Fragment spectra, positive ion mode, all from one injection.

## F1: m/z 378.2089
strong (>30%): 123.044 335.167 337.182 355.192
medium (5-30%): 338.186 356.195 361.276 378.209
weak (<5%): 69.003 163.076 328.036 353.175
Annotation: Unassigned. tR 417 s.

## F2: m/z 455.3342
strong (>30%): 115.037 [C3H8NaO3+] 455.334 [C24H48NaO6+ precursor]
weak (<5%): 116.040 363.287 [C21H40NaO3+ loss of C3H8O3]
Annotation: Likely formula C24H48O6 ([M+Na]+, ion C24H48NaO6+). Confidence 1.00. tR 418 s.

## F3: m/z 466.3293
strong (>30%): 294.315 [C20H40N+] 312.326 [C20H42NO+]
medium (5-30%): 84.081 [C5H10N+] 155.010 [C3H8O5P+] 295.318 392.293 [C20H43NO4P+ loss of C3H6O2] 448.318 [C23H47NO5P+ loss of H2O] 466.330 [C23H49NO6P+ precursor]
weak (<5%): 55.054 57.070 58.066 69.070 83.086 97.101 98.984 142.026 313.329 449.322
Annotation: Likely formula C23H48NO6P ([M+H]+, ion C23H49NO6P+). Class: Glycerophospholipids. Confidence 0.96. tR 418 s.

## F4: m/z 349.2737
strong (>30%): 123.081 [C8H11O+] 179.143 [C12H19O+] 349.274 [C22H37O3+ precursor]
medium (5-30%): 59.050 [C3H7O+] 293.211 [C18H29O3+ loss of C4H8]
weak (<5%): 61.960 71.050 [C4H7O+] 71.086 [C5H11+] 93.070 [C7H9+] 95.086 [C7H11+] 149.132 [C11H17+]
Annotation: Ion formula C22H37O3+; adduct and structure open. Confidence 0.99. tR 419 s.

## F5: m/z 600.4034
strong (>30%): 104.107 [C5H14NO+] 184.074 [C5H15NO4P+]
medium (5-30%): 86.097 [C5H12N+] 89.060 133.086
weak (<5%): 59.050 [C3H7O+] 60.081 97.896 125.000 [C2H6O4P+] 131.070 185.076 554.643 600.404 [C32H59NO7P+ precursor]
Annotation: [M+H]+ of LPC 24:4, C32H58NO7P (rule-based lipid annotation). tR 420 s.

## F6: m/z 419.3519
strong (>30%): 123.044 [C7H7O2+] 163.075 [C10H11O2+]
medium (5-30%): 69.070 [C5H9+] 83.086 [C6H11+] 97.101 [C7H13+] 137.059 [C8H9O2+] 149.060 [C9H9O2+] 155.011 337.181 401.342 [C27H45O2+ loss of H2O] 419.352 [C27H47O3+ precursor]
weak (<5%): 55.055 [C4H7+] 81.070 [C6H9+] 95.086 [C7H11+] 109.101 [C8H13+] 133.938 177.090 188.784
Annotation: Ion formula C27H47O3+; adduct and structure open. Confidence 0.99. tR 420 s.
Possible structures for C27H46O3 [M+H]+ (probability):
  5% 1-(3,5-dihydroxyphenyl)henicosan-2-one, CCCCCCCCCCCCCCCCCCCC(=O)Cc1cc(O)cc(O)c1
  3% 2-(21-hydroxyhenicos-1-enyl)benzene-1,3-diol, OCCCCCCCCCCCCCCCCCCCC=Cc1c(O)cccc1O
  3% OCCCCCCC=CCCCCCCCCCCCCCc1cc(O)cc(O)c1 (in silico)
  89% something else

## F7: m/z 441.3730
strong (>30%): 81.070 [C6H9+] 95.086 [C7H11+] 107.086 [C8H11+] 109.101 [C8H13+] 121.101 [C9H13+] 229.196 [C17H25+] 441.375 [C30H49O2+ precursor]
medium (5-30%): 111.080 [C7H11O+] 133.101 [C10H13+] 135.117 [C10H15+] 149.133 [C11H17+] 161.132 [C12H17+] 163.148 [C12H19+] 175.148 [C13H19+] 189.163 [C14H21+] 203.179 [C15H23+] 247.206 [C17H27O+] 423.364 [C30H47O+ loss of H2O]
Annotation: Likely formula C30H48O2 ([M+H]+, ion C30H49O2+). Class: Prenol lipids. Confidence 0.81. tR 421 s.
Possible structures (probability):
  29% Soyaspongenol C, CC1(C)C=CC2(C)CCC3(C)C(=CCC4C5(C)CCC(O)C(C)(CO)C5CCC43C)C2C1 as [M+H]+
  8% soyasapogenol B, CC1(C)CC(O)C2(C)CCC3(C)C(=CCC4C5(C)CCC(O)C(C)(CO)C5CCC43C)C2C1 as [M+H-H2O]+
  3% CC1C(=O)CCC2C1(C)CCC1C2(C)CCC2(C)C3CC(C)(CO)CCC3(CO)CCC12C as [M+H-H2O]+
  60% something else

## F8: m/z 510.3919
strong (>30%): 104.107 [C5H14NO+]
medium (5-30%): 86.097 [C5H12N+] 125.000 [C2H6O4P+] 145.086 184.073 [C5H15NO4P+] 510.392 [C26H57NO6P+ precursor]
weak (<5%): 60.081 [C3H10N+] 105.110 155.010
Annotation: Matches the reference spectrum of LPC O-18:0: C26H56NO6P, ion [M+H]+. Belongs to ether lysophosphatidylcholine. tR 422 s.

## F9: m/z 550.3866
strong (>30%): 104.107 [C5H14NO+] 184.073 [C5H15NO4P+]
medium (5-30%): 86.097 [C5H12N+] 105.111 125.000 [C2H6O4P+] 185.077
weak (<5%): 55.084 60.081 69.070 88.039 111.050 115.953 235.859 302.330 456.684 532.381 550.387 [C28H57NO7P+ precursor]
Annotation: Lipid: LPC 20:1 (C28H56NO7P, [M+H]+). tR 423 s.

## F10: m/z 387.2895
strong (>30%): 149.060 [C9H9O2+] 163.076 [C10H11O2+] 387.290 [C25H39O3+ precursor]
medium (5-30%): 81.070 [C6H9+] 83.085 [C6H11+] 95.085 [C7H11+] 111.876 121.101 [C9H13+] 123.044 [C7H7O2+] 123.117 [C9H15+] 137.060 [C8H9O2+] 174.882 243.838 256.218 262.052
Annotation: Ion formula C25H39O3+; adduct and structure open. Confidence 0.98. tR 424 s.

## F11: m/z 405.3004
strong (>30%): 123.044 [C7H7O2+] 149.060 [C9H9O2+] 163.076 [C10H11O2+] 387.290 [C25H39O3+ loss of H2O]
medium (5-30%): 95.085 [C7H11+] 177.091 [C11H13O2+] 369.279 [C25H37O2+ loss of 2 H2O] 388.293
weak (<5%): 67.055 69.070 81.070 [C6H9+] 83.086 97.065 97.101 109.101 121.101 [C9H13+] 135.116 [C10H15+] 365.200
Annotation: Ion formula C25H41O4+; adduct and structure open. Class: Fatty Acyls. Confidence 1.00. tR 425 s.

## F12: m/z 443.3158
strong (>30%): 123.044 [C7H7O2+] 443.314 [C28H43O4+ precursor]
medium (5-30%): 111.044 [C6H7O2+] 165.091 [C10H13O2+]
weak (<5%): 52.995 81.070 95.086 166.823 191.107
Annotation: Ion formula C28H43O4+; adduct and structure open. Class: Phenols. Confidence 0.99. tR 427 s.

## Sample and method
Organism or sample type: Mus musculus
Instrument: Q Exactive
Study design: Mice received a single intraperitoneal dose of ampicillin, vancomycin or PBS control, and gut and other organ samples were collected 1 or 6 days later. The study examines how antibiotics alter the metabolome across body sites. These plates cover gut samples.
Sample: material: caecum; method: reverse phase C18, positive ESI, Q Exactive; extract: methanol-water (1:1)
Project: ABX 3D Mouse Plates 1-16
